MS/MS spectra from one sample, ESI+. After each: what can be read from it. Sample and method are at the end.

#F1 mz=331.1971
{83.060 663 C4H7N2+, 84.044 755 C4H6NO+, 86.096 999 C5H12N+, 90.055 455 C3H8NO2+, 115.086 745 C5H11N2O+, 143.081 754 C6H11N2O2+, 189.123 777 C8H17N2O3+, 196.144 602 C10H18N3O+, 197.128 490 C10H17N2O2+, 313.187 444 C14H25N4O4+}
-> C14H27N4O5+; most likely C14H26N4O5 as [M+H]+. No structure assigned. (p = 0.94). Retention 2.1 min.
Chance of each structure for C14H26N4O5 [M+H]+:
- Gln-Leu-Ala, CC(C)CC(NC(=O)C(N)CCC(N)=O)C(=O)NC(C)C(=O)O (0.15)
- Gln-Ile-Ala, CCC(C)C(NC(=O)C(N)CCC(N)=O)C(=O)NC(C)C(=O)O (0.06)
- none of these (0.79)

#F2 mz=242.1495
{83.060 999 C4H7N2+, 84.081 60 C5H10N+, 86.096 88 C5H12N+, 141.102 45 C7H13N2O+, 196.144 112 C10H18N3O+, 225.159 129, 242.149 649 precursor}
-> Ion formula C11H20N3O3+; adduct and structure open. Class: Carboxylic acids and derivatives. (p = 0.99). Retention 2.1 min.

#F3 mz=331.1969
{72.081 999 C4H10N+, 84.044 635 C4H6NO+, 84.081 813 C5H10N+, 86.096 916 C5H12N+, 115.086 631 C5H11N2O+, 118.086 446 C5H12NO2+, 129.102 582 C6H13N2O+, 143.081 730 C6H11N2O2+, 143.118 378 C7H15N2O+, 189.123 825 C8H17N2O3+}
-> Ion formula probably C14H27N4O5+. Another ion of the same compound would help confirm this. (p = 0.65). Retention 1.7 min.

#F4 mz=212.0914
{69.070 633 C5H9+, 70.065 355 C4H8N+, 98.023 207 C4H4NO2+, 110.024 863 C5H4NO2+, 114.055 148 C5H8NO2+, 116.071 89 C5H10NO2+, 124.040 141 C6H6NO2+, 166.086 476 C9H12NO2+, 184.097 999 C9H14NO3+, 212.091 604 precursor}
-> Ion formula C10H14NO4+; adduct and structure open. (p = 0.99). Retention 2.0 min.

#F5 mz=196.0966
{96.044 256, 119.049 321 C8H7O+, 136.076 999 C8H10NO+ tyrosine immonium, 137.060 566 C8H9O2+, 147.044 90 C9H7O2+, 179.070 286 C10H11O3+, 196.096 310 precursor}
-> Neutral formula C10H13NO3 ([M+H]+); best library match Tyrosine methyl ester, SMILES COC(=O)C(N)Cc1ccc(O)cc1. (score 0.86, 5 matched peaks). Retention 2.1 min.

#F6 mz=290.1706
{60.044 198 C2H6NO+, 70.065 67 C4H8N+, 74.060 104 C3H8NO+, 86.096 999 C5H12N+, 87.055 84 C3H7N2O+, 143.118 290 C7H15N2O+, 171.112 95 C8H15N2O2+, 173.128 673 C8H17N2O2+, 201.123 263 C9H17N2O3+, 272.160 70 C12H22N3O4+}
-> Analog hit: Ser-Ile | CCC(C)C(NC(=O)C(N)CO)C(=O)O | [M+H]+ | delta +71.0371 | +C3H5NO. That gives C12H23N3O5 ([M+H]+). The scaffold is a hypothesis. Retention 2.4 min.

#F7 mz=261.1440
{72.081 148 C4H10N+, 84.044 849 C4H6NO+, 86.096 999 C5H12N+, 87.100 100, 101.071 110 C4H9N2O+, 102.055 150 C4H8NO2+, 132.102 489 C6H14NO2+, 162.076 115 C6H12NO4+, 197.128 393 C10H17N2O2+, 243.133 484 C11H19N2O4+}
-> C11H21N2O5+; most likely C11H20N2O5 as [M+H]+. No structure assigned. Class: Carboxylic acids and derivatives. (p = 0.97). Retention 2.6 min.
Chance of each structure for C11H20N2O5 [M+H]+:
- glutamylisoleucine, CCC(C)C(NC(=O)C(N)CCC(=O)O)C(=O)O (0.43)
- Glu-Leu, CC(C)CC(NC(=O)C(N)CCC(=O)O)C(=O)O (0.03)
- gamma-Glu-Ile, CCC(C)C(NC(=O)CCC(N)C(=O)O)C(=O)O (0.03)
- none of these (0.51)

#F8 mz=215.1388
{55.054 80 C4H7+, 70.065 339 C4H8N+ pyrrolinium (proline/pyrrolidine immonium), 72.081 737 C4H10N+ valine immonium, 86.096 46 C5H12N+, 116.070 999 C5H10NO2+, 198.076 98, 215.139 155 precursor}
-> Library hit: Valylproline; C10H18N2O3; [M+H]+; CC(C)C(N)C(=O)N1CCCC1C(=O)O. Belongs to Organic acids and derivatives > Carboxylic acids and derivatives. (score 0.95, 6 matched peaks). Retention 1.8 min.

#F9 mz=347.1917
{60.044 96 C2H6NO+, 72.081 103 C4H10N+, 74.060 83 C3H8NO+, 86.096 999 C5H12N+, 87.055 86 C3H7N2O+, 141.102 102 C7H13N2O+, 155.117 137 C8H15N2O+, 183.113 140 C9H15N2O2+, 200.139 576 C9H18N3O2+, 228.134 239 C10H18N3O3+}
-> C14H27N4O6+; most likely C14H26N4O6 as [M+H]+. No structure assigned. Class: Polypeptides. (p = 0.99). Retention 2.2 min.
Chance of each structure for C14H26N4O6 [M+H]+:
- Asn-Ile-Thr, CCC(C)C(NC(=O)C(N)CC(N)=O)C(=O)NC(C(=O)O)C(C)O (0.13)
- Asn-Leu-Thr, CC(C)CC(NC(=O)C(N)CC(N)=O)C(=O)NC(C(=O)O)C(C)O (0.04)
- none of these (0.83)

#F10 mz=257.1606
{55.054 62 C4H7+, 70.065 397 C4H8N+, 100.076 162 C5H10NO+, 116.070 280 C5H10NO2+, 142.097 47 C6H12N3O+, 151.123 52 C9H15N2+, 160.108 49 C6H14N3O2+, 197.128 236 C10H17N2O2+, 198.112 999 C10H16NO3+, 257.160 974 precursor}
-> C11H21N4O3+; most likely C11H20N4O3 as [M+H]+. No structure assigned. (p = 1.00). Retention 2.7 min.
Chance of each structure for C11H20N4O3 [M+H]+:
- N=C(N)NCCCCC(=O)N1CCCC1C(=O)O (in silico) (0.20)
- none of these (0.80)

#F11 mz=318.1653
{70.065 124 C4H8N+, 72.081 999 C4H10N+, 84.044 193 C4H6NO+, 86.096 659 C5H12N+, 102.055 150 C4H8NO2+, 171.149 217 C9H19N2O+, 173.092 98 C7H13N2O3+, 185.164 110 C10H21N2O+, 199.144 136 C10H19N2O2+, 201.087 115 C8H13N2O4+}
-> C13H24N3O6+; most likely C13H23N3O6 as [M+H]+. No structure assigned. (p = 0.99). Retention 1.6 min.
Chance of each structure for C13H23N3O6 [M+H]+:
- Ala-Val-Glu, CC(N)C(=O)NC(C(=O)NC(CCC(=O)O)C(=O)O)C(C)C (0.09)
- Val-Ala-Glu, CC(NC(=O)C(N)C(C)C)C(=O)NC(CCC(=O)O)C(=O)O (0.07)
- Gly-Ile-Glu, CCC(C)C(NC(=O)CN)C(=O)NC(CCC(=O)O)C(=O)O (0.03)
- none of these (0.81)

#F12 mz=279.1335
{67.054 51, 70.065 380 C4H8N+, 81.070 51, 91.065 57, 114.055 45 C5H8NO2+, 116.070 999 C5H10NO2+, 119.049 155 C8H7O+, 136.075 954 C8H10NO+, 149.023 261, 279.134 281 precursor}
-> C14H18N2O4, [M+H]+: tyrosyl-proline or an isomer (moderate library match). NC(Cc1ccc(O)cc1)C(=O)N1CCCC1C(=O)O. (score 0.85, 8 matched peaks). Retention 1.9 min.

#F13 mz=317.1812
{70.065 459 C4H8N+, 75.055 663 C2H7N2O+, 84.044 319 C4H6NO+, 86.096 999 C5H12N+, 124.039 233 C6H6NO2+, 129.066 194 C5H9N2O2+, 145.086 180 C7H13O3+, 169.060 262 C7H9N2O3+, 186.087 550 C7H12N3O3+, 200.140 354 C9H18N3O2+}
-> C13H25N4O5+; most likely C13H24N4O5 as [M+H]+. No structure assigned. (p = 0.97). Retention 2.5 min.
Chance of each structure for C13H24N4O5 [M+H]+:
- Ile-Asn-Ala, CCC(C)C(N)C(=O)NC(CC(N)=O)C(=O)NC(C)C(=O)O (0.16)
- Leu-Asn-Ala, CC(C)CC(N)C(=O)NC(CC(N)=O)C(=O)NC(C)C(=O)O (0.06)
- Gly-Gln-Ile, CCC(C)C(NC(=O)C(CCC(N)=O)NC(=O)CN)C(=O)O (0.03)
- none of these (0.75)

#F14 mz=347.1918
{72.081 145 C4H10N+, 74.060 80 C3H8NO+, 84.044 80 C4H6NO+, 86.096 999 C5H12N+, 87.055 88 C3H7N2O+, 141.102 81 C7H13N2O+, 155.117 171 C8H15N2O+, 183.112 120 C9H15N2O2+, 200.139 552 C9H18N3O2+, 228.134 234 C10H18N3O3+}
-> C14H27N4O6+; most likely C14H26N4O6 as [M+H]+. No structure assigned. Class: Polypeptides. (p = 0.99). Retention 1.8 min.
Chance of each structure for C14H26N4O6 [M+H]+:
- Asn-Ile-Thr, CCC(C)C(NC(=O)C(N)CC(N)=O)C(=O)NC(C(=O)O)C(C)O (0.13)
- Asn-Leu-Thr, CC(C)CC(NC(=O)C(N)CC(N)=O)C(=O)NC(C(=O)O)C(C)O (0.04)
- none of these (0.83)

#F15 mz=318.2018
{70.065 270 C4H8N+, 72.081 580 C4H10N+, 84.044 101 C4H6NO+, 86.096 999 C5H12N+, 126.055 148 C6H8NO2+, 168.065 65 C8H10NO3+, 185.165 347 C10H21N2O+, 201.123 334 C9H17N2O3+, 213.159 224 C11H21N2O2+, 229.118 70 C10H17N2O4+}
-> C14H28N3O5+; most likely C14H27N3O5 as [M+H]+. No structure assigned. Class: Polypeptides. (p = 0.95). Retention 2.5 min.
Chance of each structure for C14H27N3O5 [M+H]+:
- Val-Ile-Ser, CCC(C)C(NC(=O)C(N)C(C)C)C(=O)NC(CO)C(=O)O (0.13)
- Val-Leu-Ser, CC(C)CC(NC(=O)C(N)C(C)C)C(=O)NC(CO)C(=O)O (0.06)
- Ile-Val-Ser, CCC(C)C(N)C(=O)NC(C(=O)NC(CO)C(=O)O)C(C)C (0.06)
- Leu-Val-Ser, CC(C)CC(N)C(=O)NC(C(=O)NC(CO)C(=O)O)C(C)C (0.03)
- none of these (0.72)

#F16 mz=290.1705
{72.081 716 C4H10N+, 74.060 906 C3H8NO+, 86.096 999 C5H12N+, 100.075 304 C5H10NO+, 101.071 273 C4H9N2O+, 143.118 335 C7H15N2O+, 145.097 715 C6H13N2O2+, 173.092 713 C7H13N2O3+, 173.128 274 C8H17N2O2+, 187.144 433 C9H19N2O2+}
-> C12H24N3O5+; most likely C12H23N3O5 as [M+H]+. No structure assigned. Class: Carboxylic acids and derivatives. (p = 0.99). Retention 1.6 min.
Chance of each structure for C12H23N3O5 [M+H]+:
- Thr-Ala-Val, CC(NC(=O)C(N)C(C)O)C(=O)NC(C(=O)O)C(C)C (0.30)
- Val-Ala-Thr, CC(NC(=O)C(N)C(C)C)C(=O)NC(C(=O)O)C(C)O (0.08)
- none of these (0.62)

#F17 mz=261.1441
{83.060 179 C4H7N2+, 84.044 999 C4H6NO+, 86.096 922 C5H12N+, 102.055 117 C4H8NO2+, 129.066 116 C5H9N2O2+, 132.102 332 C6H14NO2+, 197.128 572 C10H17N2O2+, 243.135 497, 243.155 155, 244.136 98}
-> C11H21N2O5+; most likely C11H20N2O5 as [M+H]+. No structure assigned. Class: Carboxylic acids and derivatives. (p = 1.00). Retention 2.1 min.
Chance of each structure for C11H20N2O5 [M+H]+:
- glutamylisoleucine, CCC(C)C(NC(=O)C(N)CCC(=O)O)C(=O)O (0.43)
- Glu-Leu, CC(C)CC(NC(=O)C(N)CCC(=O)O)C(=O)O (0.03)
- gamma-Glu-Ile, CCC(C)C(NC(=O)CCC(N)C(=O)O)C(=O)O (0.03)
- none of these (0.51)

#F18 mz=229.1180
{69.070 238 C5H9+, 70.065 674 C4H8N+, 86.096 153 C5H12N+, 110.023 266 C5H4NO2+, 113.107 169 C6H13N2+, 116.070 299 C5H10NO2+, 141.102 275 C7H13N2O+, 166.086 262 C9H12NO2+, 184.097 651 C9H14NO3+, 212.091 999 C10H14NO4+}
-> Ion formula C10H17N2O4+; adduct and structure open. Class: Carboxylic acids and derivatives. (p = 1.00). Retention 2.0 min.

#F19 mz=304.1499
{74.060 145 C3H8NO+, 86.096 999 C5H12N+, 88.039 179 C3H6NO2+, 101.071 133 C4H9N2O+, 127.050 365 C5H7N2O2+, 132.102 340 C6H14NO2+, 157.133 112 C8H17N2O+, 173.055 139 C6H9N2O4+, 187.144 280 C9H19N2O2+, 215.139 116 C10H19N2O3+}
-> C12H22N3O6+; most likely C12H21N3O6 as [M+H]+. No structure assigned. (p = 1.00). Retention 2.5 min.
Chance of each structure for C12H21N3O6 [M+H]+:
- Gly-Asp-Leu, CC(C)CC(NC(=O)C(CC(=O)O)NC(=O)CN)C(=O)O (0.11)
- Gly-Asp-Ile, CCC(C)C(NC(=O)C(CC(=O)O)NC(=O)CN)C(=O)O (0.11)
- none of these (0.78)

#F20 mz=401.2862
{60.056 146, 70.065 425 C4H8N+, 72.081 66 C4H10N+, 86.096 999 C5H12N+, 116.070 102 C5H10NO2+, 156.113 91 C7H14N3O+, 158.092 98 C6H12N3O2+, 175.119 371 C6H15N4O2+, 199.181 88 C11H23N2O+, 401.285 968 precursor}
-> isoleucylleucylarginine, CCC(C)C(N)C(=O)NC(CC(C)C)C(=O)NC(CCCN=C(N)N)C(=O)O or a close isomer (C18H36N6O4, [M+H]+). Class: Polypeptides. (p = 0.97). Retention 2.5 min.
Chance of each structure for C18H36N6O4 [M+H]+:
- leucylleucylarginine, CC(C)CC(N)C(=O)NC(CC(C)C)C(=O)NC(CCCN=C(N)N)C(=O)O (0.30)
- isoleucylleucylarginine, CCC(C)C(N)C(=O)NC(CC(C)C)C(=O)NC(CCCN=C(N)N)C(=O)O (0.04)
- leucylisoleucylarginine, CCC(C)C(NC(=O)C(N)CC(C)C)C(=O)NC(CCCN=C(N)N)C(=O)O (0.03)
- none of these (0.63)

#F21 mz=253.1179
{60.045 774 C2H6NO+, 120.081 999 C8H10N+, 166.086 639 C9H12NO2+, 207.113 170 C11H15N2O2+, 235.107 69 C12H15N2O3+, 253.117 204 precursor}
-> C12H16N2O4, [M+H]+: Ser-phe or an isomer (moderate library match). NC(CO)C(=O)NC(Cc1ccccc1)C(=O)O. Compound class: Organic acids and derivatives / Carboxylic acids and derivatives. Retention 2.5 min.

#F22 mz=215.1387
{55.054 110 C4H7+, 70.065 710 C4H8N+, 72.081 843 C4H10N+, 74.060 106, 84.044 154, 86.096 412 C5H12N+, 116.070 999 C5H10NO2+, 187.144 131, 198.075 148, 215.139 345 precursor}
-> [M+H]+ of C10H18N2O3. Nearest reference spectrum Valylproline, C(=O)(C(N)C(C)C)N1CCCC1C(=O)O; the fit is partial, so an isomer is as likely. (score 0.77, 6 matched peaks). Retention 2.3 min.

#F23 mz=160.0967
{56.942 220, 71.049 428 C4H7O+, 72.044 353 C3H6NO+, 72.937 193, 90.055 999 C3H8NO2+, 90.948 103, 100.076 266 C5H10NO+, 113.964 560, 131.974 386, 142.086 384 C7H12NO2+}
-> C7H14NO3+; most likely C7H13NO3 as [M+H]+. No structure assigned. (p = 0.97). Retention 2.6 min.

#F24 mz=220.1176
{60.044 247, 72.044 138 C3H6NO+, 86.096 138 C5H12N+, 90.055 999 C3H8NO2+, 98.023 126 C4H4NO2+, 116.034 122 C4H6NO3+, 124.075 157 C7H10NO+, 184.097 173 C9H14NO3+, 202.107 296 C9H16NO4+, 220.118 453 precursor}
-> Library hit: pantothenic acid; C9H17NO5; [M+H]+; C(C)(C)(CO)C(O)C(=O)NCCC(=O)O. (Organic oxygen compounds / Organooxygen compounds). Retention 1.9 min.

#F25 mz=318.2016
{72.081 999 C4H10N+, 84.044 192 C4H6NO+, 86.096 644 C5H12N+, 102.055 185 C4H8NO2+, 143.118 124 C7H15N2O+, 171.149 252 C9H19N2O+, 173.092 118 C7H13N2O3+, 185.164 103 C10H21N2O+, 199.144 167 C10H19N2O2+, 201.087 124 C8H13N2O4+}
-> C14H28N3O5+; most likely C14H27N3O5 as [M+H]+. No structure assigned. Class: Polypeptides. (p = 0.96). Retention 1.7 min.

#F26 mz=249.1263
{56.050 551 C3H6N+, 61.011 350 C2H5S+, 72.081 122 C4H10N+ valine immonium, 74.060 70 C3H8NO+, 104.053 999 C4H10NS+, 201.123 102 C9H17N2O3+, 249.126 160 precursor}
-> C10H20N2O3S, seen as [M+H]+. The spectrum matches met-val, C(C)(C)C(NC(=O)C(N)CCSC)C(=O)O (MSI level 2). Retention 2.5 min.

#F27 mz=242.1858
{83.060 404 C4H7N2+, 84.081 450 C5H10N+, 85.039 139 C3H5N2O+, 86.096 268 C5H12N+, 112.076 154 C6H10NO+, 113.107 220 C6H13N2+, 141.102 354 C7H13N2O+, 197.164 245 C11H21N2O+, 225.159 898 C12H21N2O2+, 242.186 999 precursor}
-> C12H24N3O2+; most likely C12H23N3O2 as [M+H]+. No structure assigned. (p = 0.72). Retention 2.3 min.
Chance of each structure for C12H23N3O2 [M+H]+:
- 3-(4-aminobutyl)-6-(2-methylpropyl)piperazine-2,5-dione, CC(C)CC1NC(=O)C(CCCCN)NC1=O (0.40)
- 3-(4-aminobutyl)-6-[(2S)-butan-2-yl]piperazine-2,5-dione, CCC(C)C1NC(=O)C(CCCCN)NC1=O (in silico) (0.10)
- none of these (0.50)

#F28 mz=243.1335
{84.044 877 C4H6NO+, 84.081 90 C5H10N+, 86.096 999 C5H12N+, 129.066 45 C5H9N2O2+, 132.102 417 C6H14NO2+, 141.102 49, 197.128 359 C10H17N2O2+, 225.159 121, 226.163 91, 243.133 160 precursor}
-> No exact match. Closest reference: Pyroglutamylvaline, CC(C)C(NC(=O)C1CCC(=O)N1)C(=O)O ([M+H]+ 229.1183), shifted by +14.0157 (+CH2). That gives C11H18N2O4 ([M+H]+). The link is tentative. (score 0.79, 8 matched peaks). Retention 2.3 min.

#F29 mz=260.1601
{83.060 402 C4H7N2+, 84.044 592 C4H6NO+, 86.096 999 C5H12N+, 101.071 69 C4H9N2O+, 132.102 207 C6H14NO2+, 143.118 280 C7H15N2O+, 171.112 101 C8H15N2O2+, 197.128 191 C10H17N2O2+, 242.149 466 C11H20N3O3+, 243.133 282 C11H19N2O4+}
-> C11H22N3O4+; most likely C11H21N3O4 as [M+H]+. No structure assigned. Class: Carboxylic acids and derivatives. (p = 1.00). Retention 2.2 min.
Chance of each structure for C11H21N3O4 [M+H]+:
- Gln-Ile, CCC(C)C(NC(=O)C(N)CCC(N)=O)C(=O)O (0.13)
- Gln-Leu, CC(C)CC(NC(=O)C(N)CCC(N)=O)C(=O)O (0.04)
- none of these (0.83)

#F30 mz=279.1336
{70.065 376 C4H8N+ pyrrolinium (proline/pyrrolidine immonium), 74.060 48, 116.070 933 C5H10NO2+, 119.049 173 C8H7O+, 136.076 999 C8H10NO+ tyrosine immonium, 149.023 86, 215.139 53, 279.134 258 precursor}
-> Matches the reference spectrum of tyrosyl-proline. Formula C14H18N2O4, ion [M+H]+, structure NC(Cc1ccc(O)cc1)C(=O)N1CCCC1C(=O)O. Compound class: Organic acids and derivatives / Carboxylic acids and derivatives. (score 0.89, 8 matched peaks). Retention 2.4 min.

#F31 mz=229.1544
{70.065 999 C4H8N+, 86.060 93 C4H8NO+, 86.096 67 C5H12N+, 114.055 96 C5H8NO2+, 116.070 130 C5H10NO2+, 184.097 357 C9H14NO3+, 212.091 522, 229.154 231 precursor}
-> C11H21N2O3+; most likely C11H20N2O3 as [M+H]+. No structure assigned. (p = 0.99). Retention 2.4 min.
Chance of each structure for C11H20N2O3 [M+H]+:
- 1-(6-aminohexanoyl)pyrrolidine-2-carboxylic acid, NCCCCCC(=O)N1CCCC1C(=O)O (in silico) (0.10)
- none of these (0.90)

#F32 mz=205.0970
{118.065 347 C8H8N+, 132.081 105 C9H10N+, 143.073 61, 144.081 193 C10H10N+, 146.060 879 C9H8NO+, 159.091 95 C10H11N2+ tryptophan immonium, 170.060 72 C11H8NO+, 188.070 999 C11H10NO2+}
-> [M+H]+, C11H12N2O2, NC(Cc1c[nH]c2ccccc12)C(=O)O, Tryptophan [level 2]. Retention 2.5 min.

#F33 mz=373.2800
{70.065 78 C4H8N+, 84.081 317 C5H10N+, 86.096 999 C5H12N+, 129.102 129 C6H13N2O+, 130.086 193 C6H12NO2+, 147.112 372 C6H15N2O2+, 199.180 141 C11H23N2O+, 227.176 56 C12H23N2O2+, 260.197 77 C12H26N3O3+, 373.280 398 precursor}
-> isoleucylisoleucyllysine, C18H36N4O4, [M+H]+, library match (level 2). SMILES O=C(NC(CCCCN)C(=O)O)C(NC(=O)C(N)C(C)CC)C(C)CC Stereochemistry is not determined. Retention 2.1 min.

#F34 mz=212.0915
{70.065 355 C4H8N+, 114.055 189 C5H8NO2+, 116.070 66 C5H10NO2+, 184.097 999 C9H14NO3+, 212.091 572 precursor}
-> Ion formula C10H14NO4+; adduct and structure open. Class: Carboxylic acids and derivatives. (p = 0.99). Retention 2.5 min.

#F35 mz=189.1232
{86.096 999 C5H12N+, 132.102 433 C6H14NO2+, 143.118 251 C7H15N2O+, 147.064 49}
-> C8H17N2O3+; most likely C8H16N2O3 as [M+H]+. No structure assigned. Class: Carboxylic acids and derivatives. (p = 0.97). Retention 2.4 min.
Chance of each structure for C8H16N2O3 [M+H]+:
- Gly-Ile, CCC(C)C(NC(=O)CN)C(=O)O (0.15)
- Gly-Leu, CC(C)CC(NC(=O)CN)C(=O)O (0.12)
- none of these (0.73)

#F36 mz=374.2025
{70.065 138 C4H8N+, 84.044 276 C4H6NO+, 84.081 280 C5H10N+, 86.096 999 C5H12N+, 87.055 224 C3H7N2O+, 130.087 174 C6H12NO2+, 132.077 151 C4H10N3O2+, 147.113 213 C6H15N2O2+, 226.082 163 C9H12N3O4+, 243.108 150 C9H15N4O4+}
-> C15H28N5O6+; most likely C15H27N5O6 as [M+H]+. No structure assigned. (p = 0.96). Retention 2.6 min.

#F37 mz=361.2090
{70.065 734 C4H8N+, 74.060 265 C3H8NO+, 83.060 374 C4H7N2+, 84.044 437 C4H6NO+, 84.081 146 C5H10N+, 86.096 999 C5H12N+, 120.065 403 C4H10NO3+, 196.144 230 C10H18N3O+, 197.128 183 C10H17N2O2+, 343.197 223 C15H27N4O5+}
-> C15H29N4O6+; most likely C15H28N4O6 as [M+H]+. No structure assigned. (p = 0.97). Retention 2.1 min.

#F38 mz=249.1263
{55.054 67 C4H7+, 56.050 622 C3H6N+, 61.011 348 C2H5S+, 72.081 625 C4H10N+, 74.060 52 C3H8NO+, 104.053 999 C4H10NS+, 150.058 96, 201.123 96 C9H17N2O3+, 203.121 48 C9H19N2OS+, 249.126 209 precursor}
-> C10H20N2O3S, [M+H]+: met-val or an isomer (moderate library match). NC(CCSC)C(=O)NC(C(=O)O)C(C)C. Belongs to Organic acids and derivatives > Carboxylic acids and derivatives. Retention 2.1 min.

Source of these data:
Sample origin: Mus musculus
MS platform: Q Exactive
Preparation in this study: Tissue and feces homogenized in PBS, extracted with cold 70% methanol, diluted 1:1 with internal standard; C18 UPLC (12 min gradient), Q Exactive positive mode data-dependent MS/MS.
This injection: material: feces; extract: 70% methanol
Data set: BAAT knockout mouse metabolome
Repository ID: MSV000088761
